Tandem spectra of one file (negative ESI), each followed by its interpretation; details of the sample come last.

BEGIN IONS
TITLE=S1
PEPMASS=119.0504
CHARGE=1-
119.050 100 precursor
117.035 1
93.035 5 C6H5O- (C2H2 lost)
68.991 1
56.050 1
END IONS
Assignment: Ion C8H7O-, likely [M-H]- of C8H8O; structure open. (p = 0.96). CE 27.5.
Candidates for C8H8O [M-H]-, with the chance of each: 4-Vinylphenol, [H]C=Cc1ccc(O)cc1 0.30; other 0.70

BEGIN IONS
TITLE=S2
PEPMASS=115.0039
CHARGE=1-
115.004 48 precursor
87.009 100 C3H3O3- (CO lost)
71.014 34 C3H3O2- (CO2 lost)
59.014 16 C2H3O2- (C2O2 lost)
END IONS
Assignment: Ion C4H3O4-, likely [M-H]- of C4H4O4; structure open. (p = 0.99). CE 27.5.
Candidates for C4H4O4 [M-H]-, with the chance of each: 2-formyloxyprop-2-enoic acid, C=C(OC=O)C(=O)O 0.08; 3,3-dihydroxyfuran-2-one, O=C1OC=CC1(O)O 0.07; Formylpyruvate, O=CCC(=O)C(=O)O 0.04; other 0.81

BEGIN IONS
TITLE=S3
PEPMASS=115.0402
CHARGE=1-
115.040 25 precursor
97.931 15
87.045 6 C4H7O2- (CO lost)
87.009 5 C3H3O3- (C2H4 lost)
74.025 9
72.017 5
71.050 13 C4H7O- (CO2 lost)
71.014 100 C3H3O2- (C2H4O lost)
59.014 6 C2H3O2- (C3H4O lost)
57.976 8
END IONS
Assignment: Ion C5H7O3-, likely [M-H]- of C5H8O3; structure open. (p = 0.92). CE 27.5.

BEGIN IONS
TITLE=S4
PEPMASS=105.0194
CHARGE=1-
105.019 100 precursor
75.009 34 C2H3O3- (CH2O lost)
72.993 88 C2HO3- (CH4O lost)
70.042 3
59.014 29 C2H3O2- (CH2O2 lost)
END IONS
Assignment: Composition C3H5O4-; not identified further. (p = 1.00). CE 27.5.

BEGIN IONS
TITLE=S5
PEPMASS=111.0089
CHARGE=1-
111.009 73 precursor
95.935 4
84.017 5
83.014 100 C4H3O2- (CO lost)
79.958 3
78.959 67
71.014 8
69.918 11
67.019 36 C4H3O- (CO2 lost)
55.019 38 C3H3O- (C2O2 lost)
END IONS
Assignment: Ion C5H3O3-, likely [M-H]- of C5H4O3; structure open. (p = 1.00). CE 27.5.
Candidates for C5H4O3 [M-H]-, with the chance of each: 3-hydroxy-2H-pyran-2-one, O=c1occcc1O 0.30; 5-hydroxyfuran-2-carbaldehyde, O=Cc1ccc(O)o1 0.11; 3-hydroxyfuran-2-carbaldehyde, O=Cc1occc1O 0.06; 5-hydroxypyran-2-one, O=c1ccc(O)co1 0.05; 5-hydroxycyclopent-3-ene-1,2-dione, O=C1C=CC(O)C1=O (in silico) 0.03; other 0.45

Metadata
Source given for the study: Raphanus sativus
Mass spectrometer: Q Exactive
Project: Reference metabolome of Raphanus sativus, several tissues, redundant spectra removed
